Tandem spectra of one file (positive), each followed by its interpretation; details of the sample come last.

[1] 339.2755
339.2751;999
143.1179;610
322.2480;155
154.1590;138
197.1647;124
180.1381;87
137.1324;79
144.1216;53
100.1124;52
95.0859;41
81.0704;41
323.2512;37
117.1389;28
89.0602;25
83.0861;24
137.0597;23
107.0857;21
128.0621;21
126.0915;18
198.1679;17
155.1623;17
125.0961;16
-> C18H35N4O2+; most likely C18H34N4O2 as [M+H]+. No structure assigned. tR 3.8 min.
Peaks:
339.2751 C18H35N4O2+ precursor
197.1647 C11H21N2O+
180.1381 C11H18NO+
154.1590 C10H20N+
143.1179 C7H15N2O+
137.1324 C10H17+
117.1389 C6H17N2+
100.1124 C6H14N+
95.0859 C7H11+
81.0704 C6H9+
Structure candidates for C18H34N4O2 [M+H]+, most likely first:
CC1(C)CC(N=C=O)CC(C)(CNC(=O)NCCCCCCN)C1 (in silico), p=20%
something else, p=80%

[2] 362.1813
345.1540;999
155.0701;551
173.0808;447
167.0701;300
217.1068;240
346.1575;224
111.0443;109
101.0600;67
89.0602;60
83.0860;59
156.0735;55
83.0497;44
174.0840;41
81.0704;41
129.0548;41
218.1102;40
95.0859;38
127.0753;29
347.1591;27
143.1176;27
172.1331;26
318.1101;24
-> C16H28NO8+; most likely C16H24O8 as [M+NH4]+. No structure assigned. tR 3.8 min.
Peaks:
345.1540 C16H25O8+ (loss of NH3)
217.1068 C10H17O5+
173.0808 C8H13O4+
167.0701 C9H11O3+
155.0701 C8H11O3+
129.0548 C6H9O3+
111.0443 C6H7O2+
101.0600 C5H9O2+
89.0602 C4H9O2+
83.0860 C6H11+
83.0497 C5H7O+
81.0704 C6H9+
Structure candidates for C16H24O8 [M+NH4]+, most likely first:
1,4,11,14-tetraoxacycloicosane-5,10,15,20-tetrone, O=C1CCCCC(=O)OCCOC(=O)CCCCC(=O)OCCO1, p=20%
CC1CC(=O)OC(C)CC(=O)OC(C)CC(=O)OC(C)CC(=O)O1, p=5%
something else, p=75%

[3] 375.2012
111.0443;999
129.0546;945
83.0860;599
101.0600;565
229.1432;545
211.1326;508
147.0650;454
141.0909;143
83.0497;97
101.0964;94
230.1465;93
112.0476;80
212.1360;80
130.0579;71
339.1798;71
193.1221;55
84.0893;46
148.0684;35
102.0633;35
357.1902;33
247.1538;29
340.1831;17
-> Tentative composition C18H31O8+. tR 4.0 min.
Peaks:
339.1798 C18H27O6+ (loss of 2 H2O)
229.1432 C12H21O4+
211.1326 C12H19O3+
193.1221 C12H17O2+
147.0650 C6H11O4+
141.0909 C8H13O2+
129.0546 C6H9O3+
111.0443 C6H7O2+
101.0964 C6H13O+
101.0600 C5H9O2+
83.0860 C6H11+
83.0497 C5H7O+

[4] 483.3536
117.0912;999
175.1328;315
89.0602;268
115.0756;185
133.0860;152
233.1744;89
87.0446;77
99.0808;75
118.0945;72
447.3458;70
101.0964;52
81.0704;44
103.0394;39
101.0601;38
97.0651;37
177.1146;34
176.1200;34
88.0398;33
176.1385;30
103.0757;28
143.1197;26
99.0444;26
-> Ion formula C24H51O9+; adduct and structure open. Class: Organooxygen compounds. tR 4.0 min.
Peaks:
233.1744 C12H25O4+
175.1328 C9H19O3+
117.0912 C6H13O2+
115.0756 C6H11O2+
101.0964 C6H13O+
99.0808 C6H11O+
89.0602 C4H9O2+
87.0446 C4H7O2+
81.0704 C6H9+

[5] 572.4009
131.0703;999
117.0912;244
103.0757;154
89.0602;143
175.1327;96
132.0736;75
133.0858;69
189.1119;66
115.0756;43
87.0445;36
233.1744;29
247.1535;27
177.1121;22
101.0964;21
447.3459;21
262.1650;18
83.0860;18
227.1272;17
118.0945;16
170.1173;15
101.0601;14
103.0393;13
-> C27H58NO11+; most likely C27H54O11 as [M+NH4]+. No structure assigned. Class: Organooxygen compounds. tR 4.3 min.
Peaks:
189.1119 C9H17O4+
175.1327 C9H19O3+
131.0703 C6H11O3+
117.0912 C6H13O2+
115.0756 C6H11O2+
103.0757 C5H11O2+
89.0602 C4H9O2+
Structure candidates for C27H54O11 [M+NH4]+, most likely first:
CC(O)COC(C)COC(C)COC(C)COC(C)COC(C)COC(C)COC(C)COC(C)C(=O)O (in silico), p=21%
CC(O)COC(C)COC(C)COC(C)C(=O)OC(C)COC(C)COC(C)COC(C)COC(C)CO, p=6%
CC(O)COC(C)COC(C)COC(C)COC(C)COC(C)COC(C)COC(C)COCCC(=O)O, p=4%
something else, p=69%

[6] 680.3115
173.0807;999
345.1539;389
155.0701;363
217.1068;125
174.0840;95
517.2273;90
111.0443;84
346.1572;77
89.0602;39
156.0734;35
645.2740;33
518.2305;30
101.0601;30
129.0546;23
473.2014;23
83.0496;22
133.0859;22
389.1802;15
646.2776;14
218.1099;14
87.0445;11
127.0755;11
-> C30H50NO16+; most likely C30H46O16 as [M+NH4]+. No structure assigned. Class: Carboxylic acids and derivatives. tR 4.3 min.
Peaks:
517.2273 C24H37O12+
217.1068 C10H17O5+
173.0807 C8H13O4+
155.0701 C8H11O3+
111.0443 C6H7O2+
Structure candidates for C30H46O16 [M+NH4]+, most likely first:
O=C(O)CCCCC(=O)OCCOC(=O)CCCCC(=O)OCCOC(=O)CCCCC(=O)OCCOC(=O)CCCCC(=O)O (in silico), p=19%
something else, p=81%

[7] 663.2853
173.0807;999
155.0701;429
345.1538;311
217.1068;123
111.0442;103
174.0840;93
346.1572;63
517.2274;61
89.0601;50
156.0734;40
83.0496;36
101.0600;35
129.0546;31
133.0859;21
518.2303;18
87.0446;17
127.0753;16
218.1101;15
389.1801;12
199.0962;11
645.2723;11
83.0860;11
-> Ion formula C30H47O16+; adduct and structure open. Another ion of the same compound would help confirm this. tR 4.3 min.
Peaks:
517.2274 C24H37O12+
217.1068 C10H17O5+
173.0807 C8H13O4+
155.0701 C8H11O3+
111.0442 C6H7O2+
89.0601 C4H9O2+

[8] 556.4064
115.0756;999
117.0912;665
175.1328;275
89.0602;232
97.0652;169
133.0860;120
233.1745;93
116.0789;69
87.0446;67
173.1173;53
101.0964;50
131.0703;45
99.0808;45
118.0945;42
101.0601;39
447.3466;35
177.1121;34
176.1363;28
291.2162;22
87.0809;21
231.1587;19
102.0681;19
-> C27H58NO10+; most likely C27H54O10 as [M+NH4]+. No structure assigned. tR 4.4 min.
Peaks:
233.1745 C12H25O4+
175.1328 C9H19O3+
173.1173 C9H17O3+
131.0703 C6H11O3+
117.0912 C6H13O2+
115.0756 C6H11O2+
101.0964 C6H13O+
99.0808 C6H11O+
97.0652 C6H9O+
89.0602 C4H9O2+
87.0446 C4H7O2+

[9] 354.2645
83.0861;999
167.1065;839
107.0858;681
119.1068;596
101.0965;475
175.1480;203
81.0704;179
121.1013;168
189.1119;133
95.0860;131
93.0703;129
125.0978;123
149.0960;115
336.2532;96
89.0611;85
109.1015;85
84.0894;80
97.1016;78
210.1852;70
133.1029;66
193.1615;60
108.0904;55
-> Level 4: C20H36NO4+. tR 4.4 min.
Peaks:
336.2532 C20H34NO3+ (loss of H2O)
210.1852 C13H24NO+
189.1119 C9H17O4+
175.1480 C13H19+
167.1065 C10H15O2+
149.0960 C10H13O+
121.1013 C9H13+
119.1068 C6H15O2+
109.1015 C8H13+
107.0858 C8H11+
101.0965 C6H13O+
97.1016 C7H13+
95.0860 C7H11+
93.0703 C7H9+
83.0861 C6H11+
81.0704 C6H9+

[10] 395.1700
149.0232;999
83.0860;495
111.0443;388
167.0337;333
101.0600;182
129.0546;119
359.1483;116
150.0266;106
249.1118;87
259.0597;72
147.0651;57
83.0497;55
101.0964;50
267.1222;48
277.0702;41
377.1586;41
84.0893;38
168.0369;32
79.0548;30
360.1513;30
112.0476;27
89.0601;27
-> C20H27O8+; most likely C20H26O8 as [M+H]+. No structure assigned. tR 4.4 min.
Peaks:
249.1118 C14H17O4+
167.0337 C8H7O4+
149.0232 C8H5O3+
147.0651 C6H11O4+
129.0546 C6H9O3+
111.0443 C6H7O2+
101.0964 C6H13O+
101.0600 C5H9O2+
83.0860 C6H11+
83.0497 C5H7O+

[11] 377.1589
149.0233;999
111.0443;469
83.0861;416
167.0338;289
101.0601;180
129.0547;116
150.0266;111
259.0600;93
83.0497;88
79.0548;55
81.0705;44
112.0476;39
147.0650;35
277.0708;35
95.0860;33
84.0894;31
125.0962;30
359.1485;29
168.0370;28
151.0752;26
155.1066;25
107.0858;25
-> Ion formula C20H25O7+; adduct and structure open. Another ion of the same compound would help confirm this. tR 4.4 min.
Peaks:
259.0600 C14H11O5+
167.0338 C8H7O4+
149.0233 C8H5O3+
129.0547 C6H9O3+
111.0443 C6H7O2+
101.0601 C5H9O2+
83.0861 C6H11+
83.0497 C5H7O+
81.0705 C6H9+
79.0548 C6H7+

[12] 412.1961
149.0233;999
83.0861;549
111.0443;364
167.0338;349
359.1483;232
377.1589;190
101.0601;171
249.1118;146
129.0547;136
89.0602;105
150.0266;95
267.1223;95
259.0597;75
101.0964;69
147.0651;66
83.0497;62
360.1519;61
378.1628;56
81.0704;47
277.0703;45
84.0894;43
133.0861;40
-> C20H30NO8+; most likely C20H26O8 as [M+NH4]+. No structure assigned. tR 4.4 min.
Peaks:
249.1118 C14H17O4+
167.0338 C8H7O4+
149.0233 C8H5O3+
147.0651 C6H11O4+
129.0547 C6H9O3+
111.0443 C6H7O2+
101.0964 C6H13O+
101.0601 C5H9O2+
89.0602 C4H9O2+
83.0861 C6H11+
83.0497 C5H7O+
81.0704 C6H9+

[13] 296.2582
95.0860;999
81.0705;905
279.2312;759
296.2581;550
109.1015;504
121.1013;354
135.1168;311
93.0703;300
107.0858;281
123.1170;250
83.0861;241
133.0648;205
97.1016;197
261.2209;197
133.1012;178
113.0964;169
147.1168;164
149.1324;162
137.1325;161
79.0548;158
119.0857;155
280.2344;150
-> Ion formula C18H34NO2+; adduct and structure open. tR 4.5 min.
Peaks:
296.2581 C18H34NO2+ precursor
149.1324 C11H17+
147.1168 C11H15+
137.1325 C10H17+
135.1168 C10H15+
133.0648 C9H9O+
123.1170 C9H15+
121.1013 C9H13+
119.0857 C9H11+
113.0964 C7H13O+
109.1015 C8H13+
107.0858 C8H11+
97.1016 C7H13+
95.0860 C7H11+
93.0703 C7H9+
83.0861 C6H11+
81.0705 C6H9+
79.0548 C6H7+

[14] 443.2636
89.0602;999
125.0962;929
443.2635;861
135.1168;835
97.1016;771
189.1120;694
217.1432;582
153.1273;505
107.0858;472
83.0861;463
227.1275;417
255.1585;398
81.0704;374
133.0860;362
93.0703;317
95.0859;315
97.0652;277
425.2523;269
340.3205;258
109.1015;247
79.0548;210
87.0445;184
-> Ion formula C23H39O8+; adduct and structure open. tR 4.5 min.
Peaks:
443.2635 C23H39O8+ precursor
227.1275 C12H19O4+
217.1432 C11H21O4+
189.1120 C9H17O4+
153.1273 C10H17O+
135.1168 C10H15+
125.0962 C8H13O+
109.1015 C8H13+
107.0858 C8H11+
97.1016 C7H13+
97.0652 C6H9O+
95.0859 C7H11+
93.0703 C7H9+
89.0602 C4H9O2+
87.0445 C4H7O2+
83.0861 C6H11+
81.0704 C6H9+
79.0548 C6H7+

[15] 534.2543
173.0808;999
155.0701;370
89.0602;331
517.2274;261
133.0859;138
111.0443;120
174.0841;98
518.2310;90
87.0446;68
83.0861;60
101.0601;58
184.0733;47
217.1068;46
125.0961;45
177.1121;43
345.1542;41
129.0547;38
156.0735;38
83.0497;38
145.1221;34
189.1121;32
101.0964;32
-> C24H40NO12+; most likely C24H36O12 as [M+NH4]+. No structure assigned. tR 4.5 min.
Peaks:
517.2274 C24H37O12+ (loss of NH3)
345.1542 C16H25O8+
217.1068 C10H17O5+
173.0808 C8H13O4+
155.0701 C8H11O3+
125.0961 C8H13O+
111.0443 C6H7O2+
101.0601 C5H9O2+
89.0602 C4H9O2+
87.0446 C4H7O2+
83.0861 C6H11+
Structure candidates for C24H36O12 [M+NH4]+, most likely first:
O=C1CCCCC(=O)OCCOC(=O)CCCCC(=O)OCCOC(=O)CCCCC(=O)OCCO1 (in silico), p=22%
something else, p=78%

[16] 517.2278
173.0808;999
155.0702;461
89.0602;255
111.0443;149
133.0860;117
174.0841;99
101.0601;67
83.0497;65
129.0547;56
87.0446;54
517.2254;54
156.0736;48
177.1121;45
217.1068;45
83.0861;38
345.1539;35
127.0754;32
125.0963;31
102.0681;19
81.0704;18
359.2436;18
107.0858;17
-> Tentative composition C24H37O12+. Possibly an in-source product of scan 15. tR 4.5 min.
Peaks:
517.2254 C24H37O12+ precursor
217.1068 C10H17O5+
173.0808 C8H13O4+
155.0702 C8H11O3+
129.0547 C6H9O3+
111.0443 C6H7O2+
101.0601 C5H9O2+
89.0602 C4H9O2+
87.0446 C4H7O2+
83.0497 C5H7O+

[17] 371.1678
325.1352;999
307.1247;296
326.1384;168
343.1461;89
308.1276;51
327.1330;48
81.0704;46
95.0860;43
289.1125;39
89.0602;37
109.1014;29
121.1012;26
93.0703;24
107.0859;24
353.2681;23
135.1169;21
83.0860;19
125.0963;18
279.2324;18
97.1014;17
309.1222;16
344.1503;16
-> Not annotated. tR 4.6 min.

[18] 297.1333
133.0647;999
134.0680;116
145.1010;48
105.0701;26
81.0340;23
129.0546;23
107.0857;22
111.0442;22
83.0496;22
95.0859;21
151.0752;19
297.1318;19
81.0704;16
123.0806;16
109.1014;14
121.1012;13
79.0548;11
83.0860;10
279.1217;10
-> C15H21O6+; most likely C15H20O6 as [M+H]+. No structure assigned. tR 4.6 min.
Peaks:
297.1318 C15H21O6+ precursor
145.1010 C11H13+
133.0647 C9H9O+

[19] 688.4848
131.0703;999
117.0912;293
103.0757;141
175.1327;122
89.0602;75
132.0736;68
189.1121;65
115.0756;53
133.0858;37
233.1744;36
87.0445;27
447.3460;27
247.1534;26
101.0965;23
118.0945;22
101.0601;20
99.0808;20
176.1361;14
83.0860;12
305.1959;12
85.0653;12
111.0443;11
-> C33H70NO13+; most likely C33H66O13 as [M+NH4]+. No structure assigned. tR 4.8 min.
Peaks:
189.1121 C9H17O4+
175.1327 C9H19O3+
131.0703 C6H11O3+
117.0912 C6H13O2+
115.0756 C6H11O2+
103.0757 C5H11O2+
89.0602 C4H9O2+
Structure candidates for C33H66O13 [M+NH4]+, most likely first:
CC(O)COC(C)COC(C)COC(C)COC(C)COC(C)COC(C)COC(C)COC(C)COC(C)COC(C)C(=O)O (in silico), p=12%
CC(O)COC(C)COC(C)COC(C)COC(C)COC(C)COC(C)COC(C)COC(C)COC(C)COCCC(=O)O, p=6%
something else, p=82%

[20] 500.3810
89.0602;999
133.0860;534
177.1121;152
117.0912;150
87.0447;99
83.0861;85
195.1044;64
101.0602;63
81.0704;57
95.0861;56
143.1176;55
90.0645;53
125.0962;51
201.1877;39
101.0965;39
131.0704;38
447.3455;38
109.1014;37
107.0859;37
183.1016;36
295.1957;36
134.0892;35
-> C24H54NO9+; most likely C24H50O9 as [M+NH4]+. No structure assigned. Class: Organooxygen compounds. tR 4.8 min.
Peaks:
125.0962 C8H13O+
117.0912 C6H13O2+
101.0602 C5H9O2+
95.0861 C7H11+
89.0602 C4H9O2+
87.0447 C4H7O2+
83.0861 C6H11+
81.0704 C6H9+
Structure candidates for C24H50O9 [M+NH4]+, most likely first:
CCCCCCCCOCCOCCOCCOCCOCCOCCOCCOCCO, p=47%
CCCCC(CC)COCCOCCOCCOCCOCCOCCOCCOCCO, p=5%
something else, p=48%

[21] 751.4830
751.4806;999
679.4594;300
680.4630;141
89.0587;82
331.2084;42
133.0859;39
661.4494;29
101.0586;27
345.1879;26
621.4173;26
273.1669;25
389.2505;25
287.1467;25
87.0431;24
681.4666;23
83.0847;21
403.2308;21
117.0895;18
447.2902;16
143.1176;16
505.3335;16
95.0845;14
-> Unknown. tR 5.0 min.

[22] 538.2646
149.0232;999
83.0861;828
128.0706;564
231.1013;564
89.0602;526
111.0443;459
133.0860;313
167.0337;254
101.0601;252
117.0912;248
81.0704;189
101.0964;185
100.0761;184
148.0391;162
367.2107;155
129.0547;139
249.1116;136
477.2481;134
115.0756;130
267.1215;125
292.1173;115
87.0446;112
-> The ion is best explained as C27H40NO10+. tR 5.0 min.
Peaks:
477.2481 C26H37O8+ (loss of CH3NO2)
231.1013 C14H15O3+
167.0337 C8H7O4+
149.0232 C8H5O3+
148.0391 C8H6NO2+
129.0547 C6H9O3+
128.0706 C6H10NO2+
117.0912 C6H13O2+
115.0756 C6H11O2+
111.0443 C6H7O2+
101.0964 C6H13O+
101.0601 C5H9O2+
100.0761 C5H10NO+
89.0602 C4H9O2+
87.0446 C4H7O2+
83.0861 C6H11+
81.0704 C6H9+

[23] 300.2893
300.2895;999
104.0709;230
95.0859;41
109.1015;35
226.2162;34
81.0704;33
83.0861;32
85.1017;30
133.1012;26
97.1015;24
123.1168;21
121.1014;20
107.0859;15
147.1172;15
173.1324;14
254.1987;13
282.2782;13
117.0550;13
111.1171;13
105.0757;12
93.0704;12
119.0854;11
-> Ion formula C18H38NO2+; adduct and structure open. tR 5.1 min.
Peaks:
300.2895 C18H38NO2+ precursor
226.2162 C14H28NO+ (loss of C4H10O)
147.1172 C11H15+
123.1168 C9H15+
121.1014 C9H13+
119.0854 C9H11+
111.1171 C8H15+
109.1015 C8H13+
107.0859 C8H11+
104.0709 C4H10NO2+
97.1015 C7H13+
95.0859 C7H11+
93.0704 C7H9+
85.1017 C6H13+
83.0861 C6H11+
81.0704 C6H9+

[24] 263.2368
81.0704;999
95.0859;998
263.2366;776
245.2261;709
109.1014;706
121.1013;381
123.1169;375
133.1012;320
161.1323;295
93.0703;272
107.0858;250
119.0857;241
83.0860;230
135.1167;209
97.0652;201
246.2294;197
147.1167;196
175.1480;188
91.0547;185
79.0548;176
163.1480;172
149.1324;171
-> Ion formula C18H31O+; adduct and structure open. Class: Fatty Acyls. tR 5.2 min.
Peaks:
263.2366 C18H31O+ precursor
245.2261 C18H29+ (loss of H2O)
175.1480 C13H19+ (loss of C5H12O)
163.1480 C12H19+
161.1323 C12H17+
149.1324 C11H17+
147.1167 C11H15+
135.1167 C10H15+
123.1169 C9H15+
121.1013 C9H13+
119.0857 C9H11+
109.1014 C8H13+
107.0858 C8H11+
97.0652 C6H9O+
95.0859 C7H11+
93.0703 C7H9+
91.0547 C7H7+
83.0860 C6H11+
81.0704 C6H9+
79.0548 C6H7+

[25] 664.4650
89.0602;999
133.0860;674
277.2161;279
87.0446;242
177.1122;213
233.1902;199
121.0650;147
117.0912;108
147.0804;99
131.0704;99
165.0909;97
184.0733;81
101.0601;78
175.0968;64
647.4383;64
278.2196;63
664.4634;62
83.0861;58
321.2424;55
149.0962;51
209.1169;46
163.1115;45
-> C34H66NO11+; most likely C34H62O11 as [M+NH4]+. No structure assigned. tR 5.3 min.
Peaks:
664.4634 C34H66NO11+ precursor
647.4383 C34H63O11+ (loss of NH3)
321.2424 C20H33O3+
277.2161 C18H29O2+
233.1902 C16H25O+
209.1169 C12H17O3+
175.0968 C8H15O4+
165.0909 C10H13O2+
163.1115 C11H15O+
149.0962 C10H13O+
147.0804 C10H11O+
131.0704 C6H11O3+
121.0650 C8H9O+
117.0912 C6H13O2+
101.0601 C5H9O2+
89.0602 C4H9O2+
87.0446 C4H7O2+
83.0861 C6H11+
Structure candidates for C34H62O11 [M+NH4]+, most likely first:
Oxtoxynol-10, CC(C)(C)CC(C)(C)c1ccc(OCCOCCOCCOCCOCCOCCOCCOCCOCCOCCO)cc1, p=48%
CCCCCCCCc1ccc(OCCOCCOCCOCCOCCOCCOCCOCCOCCOCCO)cc1, p=10%
something else, p=42%

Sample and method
Sample origin: Homo sapiens
MS platform: Q Exactive
Preparation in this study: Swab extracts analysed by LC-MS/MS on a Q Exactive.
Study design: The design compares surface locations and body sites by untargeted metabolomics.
Area: left
Material: skin swab
Project: MS Human habitat Group 3
Keywords: Human Habitats, Environmental Chemistry, GNPS, MS 2016
Accession: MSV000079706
